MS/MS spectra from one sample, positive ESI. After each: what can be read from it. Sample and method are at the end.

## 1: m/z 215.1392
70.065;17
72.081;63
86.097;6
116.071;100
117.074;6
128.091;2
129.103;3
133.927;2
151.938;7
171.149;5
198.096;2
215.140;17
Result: [M+H]+, C10H18N2O3, CC(C)C(N)C(=O)N1CCCC1C(=O)O, Valylproline [level 2]. Retention time: 0.9 min.
Fragment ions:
m/z 215.140 C10H19N2O3+ (precursor)
m/z 129.103 C6H13N2O+ loss of C4H6O2
m/z 116.071 C5H10NO2+ loss of C5H9NO
m/z 86.097 C5H12N+
m/z 72.081 C4H10N+ valine immonium
m/z 70.065 C4H8N+ pyrrolinium (proline/pyrrolidine immonium)

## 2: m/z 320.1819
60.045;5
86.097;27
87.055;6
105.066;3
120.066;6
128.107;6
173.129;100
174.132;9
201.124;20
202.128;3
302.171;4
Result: C13H26N3O6+; most likely C13H25N3O6 as [M+H]+. No structure assigned. Likely class: Polypeptides. Retention time: 0.9 min.
Chance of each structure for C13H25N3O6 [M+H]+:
Ser-Ile-Thr, CCC(C)C(NC(=O)C(N)CO)C(=O)NC(C(=O)O)C(C)O, p=0.43
Ser-Leu-Thr, CC(C)CC(NC(=O)C(N)CO)C(=O)NC(C(=O)O)C(C)O, p=0.07
not listed, p=0.50
Fragment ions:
m/z 302.171 C13H24N3O5+ loss of H2O
m/z 201.124 C9H17N2O3+
m/z 173.129 C8H17N2O2+
m/z 128.107 C7H14NO+
m/z 120.066 C4H10NO3+
m/z 87.055 C3H7N2O+
m/z 86.097 C5H12N+
m/z 60.045 C2H6NO+

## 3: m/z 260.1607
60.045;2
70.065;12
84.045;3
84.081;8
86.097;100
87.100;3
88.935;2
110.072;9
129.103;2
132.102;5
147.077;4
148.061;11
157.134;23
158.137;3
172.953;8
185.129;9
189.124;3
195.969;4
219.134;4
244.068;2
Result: C11H22N3O4+; most likely C11H21N3O4 as [M+H]+. No structure assigned. Retention time: 1.0 min.
Fragment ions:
m/z 185.129 C9H17N2O2+ loss of C2H5NO2
m/z 157.134 C8H17N2O+
m/z 148.061 C5H10NO4+
m/z 132.102 C6H14NO2+
m/z 110.072 C5H8N3+
m/z 86.097 C5H12N+
m/z 84.081 C5H10N+
m/z 70.065 C4H8N+

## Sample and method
Organism or sample type: Staphylococcus aureus
MS platform: Q Exactive
Preparation in this study: Culture supernatant sampled every 30 min; reverse-phase C18 LC-MS/MS on a Q Exactive, electrospray positive mode.
Material: culture supernatant
Medium: cation-adjusted Mueller-Hinton broth
Time: 30 min
Method: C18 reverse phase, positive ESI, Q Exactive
Strain: USA300
Title: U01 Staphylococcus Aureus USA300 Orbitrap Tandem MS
